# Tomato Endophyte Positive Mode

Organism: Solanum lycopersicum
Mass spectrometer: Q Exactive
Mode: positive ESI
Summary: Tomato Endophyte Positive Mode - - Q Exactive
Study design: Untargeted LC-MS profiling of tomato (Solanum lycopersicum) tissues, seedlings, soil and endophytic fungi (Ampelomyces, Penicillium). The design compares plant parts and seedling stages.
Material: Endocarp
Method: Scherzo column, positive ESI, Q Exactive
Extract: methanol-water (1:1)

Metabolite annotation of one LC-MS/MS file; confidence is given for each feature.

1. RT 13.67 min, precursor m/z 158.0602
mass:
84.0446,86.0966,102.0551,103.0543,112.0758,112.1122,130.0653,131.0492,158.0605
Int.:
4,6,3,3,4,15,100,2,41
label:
-,-,-,-,-,-,C9H8N+ loss of CO,-,C10H8NO+ precursor
Assignment: Composition C10H8NO+; not identified further. (p = 0.98).
Chance of each structure for C10H9NO2 [M+H-H2O]+: 0.30 Indole-3-acetic acid, O=C(O)Cc1c[nH]c2ccccc12; 0.70 not listed

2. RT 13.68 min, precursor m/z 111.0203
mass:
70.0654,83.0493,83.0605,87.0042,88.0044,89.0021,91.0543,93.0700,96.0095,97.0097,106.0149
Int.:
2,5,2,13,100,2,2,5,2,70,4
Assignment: No annotation.

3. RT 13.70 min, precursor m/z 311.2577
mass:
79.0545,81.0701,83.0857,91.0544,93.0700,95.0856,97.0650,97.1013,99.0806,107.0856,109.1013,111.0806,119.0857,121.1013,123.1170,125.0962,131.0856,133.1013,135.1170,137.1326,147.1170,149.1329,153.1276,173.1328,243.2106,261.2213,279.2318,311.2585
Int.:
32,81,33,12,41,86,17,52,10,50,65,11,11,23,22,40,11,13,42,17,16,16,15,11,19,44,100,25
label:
C6H7+,C6H9+,C6H11+,C7H7+,C7H9+,C7H11+,C6H9O+,C7H13+,C6H11O+,C8H11+,C8H13+,C7H11O+,C9H11+,C9H13+,C9H15+,C8H13O+,C10H11+,C10H13+,C10H15+,C10H17+,C11H15+,C11H17+,C10H17O+,-,C18H27+ loss of CH8O3,C18H29O+ loss of CH6O2,C18H31O2+ loss of CH4O,C19H35O3+ precursor
Assignment: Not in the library, but it fragments like FA 18:2;O offset by +14.0157 = +CH2. 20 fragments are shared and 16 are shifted. Formula C19H34O3, [M+H]+. Likely change: one more CH2 (methylated form or homolog). The link is tentative.

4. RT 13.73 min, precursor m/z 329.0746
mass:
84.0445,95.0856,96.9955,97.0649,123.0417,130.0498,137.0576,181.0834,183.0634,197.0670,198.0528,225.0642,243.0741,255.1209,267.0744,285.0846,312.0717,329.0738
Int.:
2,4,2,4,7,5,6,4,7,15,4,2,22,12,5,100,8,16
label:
-,C7H11+,-,-,C5H8NaO2+,C5H8NO3+,C6H10NaO2+,-,-,-,C10H9NNaO2+,-,C11H12N2NaO3+ loss of C3H2O3,-,C13H12N2NaO3+ loss of CH2O3,C13H14N2NaO4+ loss of CO2,-,C14H14N2NaO6+ precursor
Assignment: Likely formula C14H14N2O6 ([M+Na]+, ion C14H14N2NaO6+). (p = 0.94)

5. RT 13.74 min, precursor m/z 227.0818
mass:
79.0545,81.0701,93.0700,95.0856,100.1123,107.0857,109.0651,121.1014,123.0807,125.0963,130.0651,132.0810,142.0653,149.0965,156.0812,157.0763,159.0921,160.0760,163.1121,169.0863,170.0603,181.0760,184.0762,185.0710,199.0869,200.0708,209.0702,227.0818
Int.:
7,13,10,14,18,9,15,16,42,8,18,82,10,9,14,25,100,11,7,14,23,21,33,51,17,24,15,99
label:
C6H7+,-,-,-,-,-,-,-,-,-,C9H8N+ loss of C4H3NO2,-,C10H8N+ loss of C3H3NO2,-,C11H10N+ loss of C2HNO2,C10H9N2+ loss of C3H2O2,-,C10H10NO+ loss of C3HNO,-,-,C11H8NO+ loss of C2H3NO,C12H9N2+ loss of CH2O2,C12H10NO+ loss of HNCO,C11H9N2O+ loss of C2H2O,C12H11N2O+ loss of CO,C12H10NO2+ loss of HCN,-,C13H11N2O2+ precursor
Assignment: Precursor ion composition C13H11N2O2+; no structure assigned.

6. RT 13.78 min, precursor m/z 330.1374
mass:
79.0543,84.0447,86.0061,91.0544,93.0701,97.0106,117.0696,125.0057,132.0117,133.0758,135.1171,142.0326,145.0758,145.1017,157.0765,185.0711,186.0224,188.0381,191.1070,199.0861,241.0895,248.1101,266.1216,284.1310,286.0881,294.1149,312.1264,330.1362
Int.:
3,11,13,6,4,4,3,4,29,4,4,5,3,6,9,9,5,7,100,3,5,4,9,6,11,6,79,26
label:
-,C4H6NO+,C3H4NS+,C7H7+,C7H9+,C5H5S+,-,C6H5OS+,C4H6NO2S+,-,-,C6H8NOS+,-,C11H13+,-,-,C7H8NO3S+,C7H10NO3S+,C12H15O2+,-,C12H17O3S+ loss of C3H7NO2,C14H18NOS+ loss of CH6O4,C14H20NO2S+ loss of CH2O2 + H2O,C14H22NO3S+ loss of CH2O2,C13H18O5S+•,-,C15H22NO4S+ loss of H2O,C15H24NO5S+ precursor
Assignment: Composition C15H24NO5S+; not identified further. Likely class: Carboxylic acids and derivatives. (p = 0.99)

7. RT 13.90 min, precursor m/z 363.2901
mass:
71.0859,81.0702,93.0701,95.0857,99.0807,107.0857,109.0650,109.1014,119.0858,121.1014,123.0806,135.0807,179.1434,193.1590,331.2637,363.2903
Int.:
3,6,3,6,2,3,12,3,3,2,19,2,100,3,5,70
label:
-,C6H9+,-,C7H11+,-,-,C7H9O+,-,-,-,C8H11O+,-,C12H19O+,-,C22H35O2+ loss of CH4O,C23H39O3+ precursor
Assignment: Composition C23H39O3+; not identified further. Likely class: Fatty Acyls. (p = 0.96)

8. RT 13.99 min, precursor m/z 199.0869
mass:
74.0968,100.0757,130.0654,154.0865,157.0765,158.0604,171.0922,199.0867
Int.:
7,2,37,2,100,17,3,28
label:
-,-,C9H8N+ loss of C3H3NO,-,C10H9N2+ loss of C2H2O,C10H8NO+ loss of C2H3N,-,C12H11N2O+ precursor
Assignment: Composition C12H11N2O+; not identified further. (p = 0.99).
Chance of each structure for C12H10N2O [M+H]+: 0.34 Pimprinine, Cc1ncc(-c2c[nH]c3ccccc23)o1; 0.66 not listed

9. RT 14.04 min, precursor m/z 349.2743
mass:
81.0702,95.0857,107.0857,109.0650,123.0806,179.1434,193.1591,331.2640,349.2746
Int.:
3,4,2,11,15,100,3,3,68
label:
-,-,-,C7H9O+,C8H11O+,C12H19O+,-,-,C22H37O3+ precursor
Assignment: Composition C22H37O3+; not identified further. Likely class: Fatty Acyls. (p = 1.00)

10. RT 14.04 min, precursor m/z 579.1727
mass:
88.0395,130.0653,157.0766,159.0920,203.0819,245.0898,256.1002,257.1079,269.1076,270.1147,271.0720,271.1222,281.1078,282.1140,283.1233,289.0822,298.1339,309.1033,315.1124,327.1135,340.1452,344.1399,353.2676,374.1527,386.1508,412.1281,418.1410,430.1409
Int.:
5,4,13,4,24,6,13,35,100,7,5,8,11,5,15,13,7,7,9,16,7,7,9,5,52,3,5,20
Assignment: Unknown.

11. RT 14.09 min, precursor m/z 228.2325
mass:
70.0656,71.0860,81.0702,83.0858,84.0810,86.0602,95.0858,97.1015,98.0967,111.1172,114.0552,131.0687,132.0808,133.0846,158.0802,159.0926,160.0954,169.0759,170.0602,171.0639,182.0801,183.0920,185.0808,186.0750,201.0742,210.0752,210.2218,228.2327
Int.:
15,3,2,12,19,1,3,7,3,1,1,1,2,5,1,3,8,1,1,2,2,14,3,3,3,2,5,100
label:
C4H8N+,C5H11+,C6H9+,C6H11+,C5H10N+,C4H8NO+,C7H11+,C7H13+,C6H12N+,C8H15+,-,-,-,-,-,-,-,-,-,-,-,-,-,-,-,-,C14H28N+ loss of H2O,C14H30NO+ precursor
Assignment: Likely formula C14H29NO ([M+H]+, ion C14H30NO+). (p = 0.92).
Chance of each structure for C14H29NO [M+H]+: 0.05 CCCCCCCCCCCC=CCNO; 0.03 2-(dodec-1-enylamino)ethanol, CCCCCCCCCCC=CNCCO; 0.92 not listed

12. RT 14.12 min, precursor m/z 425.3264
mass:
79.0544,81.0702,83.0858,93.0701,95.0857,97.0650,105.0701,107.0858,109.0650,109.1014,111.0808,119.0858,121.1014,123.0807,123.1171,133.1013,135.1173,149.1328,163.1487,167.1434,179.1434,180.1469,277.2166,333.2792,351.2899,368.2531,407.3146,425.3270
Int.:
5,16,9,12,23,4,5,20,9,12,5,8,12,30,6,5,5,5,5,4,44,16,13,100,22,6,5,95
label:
C6H7+,C6H9+,C6H11+,C7H9+,C7H11+,C6H9O+,C8H9+,C8H11+,C7H9O+,C8H13+,C7H11O+,C9H11+,C9H13+,C8H11O+,C9H15+,C10H13+,C10H15+,C11H17+,C12H19+,C11H19O+,C12H19O+,-,C18H29O2+,C22H37O2+ loss of C3H8O3,C22H39O3+ loss of C3H6O2,-,C25H43O4+ loss of H2O,C25H45O5+ precursor
Assignment: Likely formula C25H44O5 ([M+H]+, ion C25H45O5+). Likely class: Fatty Acyls. (p = 0.82).
Chance of each structure for C25H44O5 [M+H]+: 0.08 CCCCCc1oc(CCCCCCCCCCC(=O)OCC(O)CO)c(C)c1C (in silico); 0.03 CCCCCc1oc(CCCCCCCCCCC(=O)OC(CO)CO)c(C)c1C (in silico); 0.89 not listed
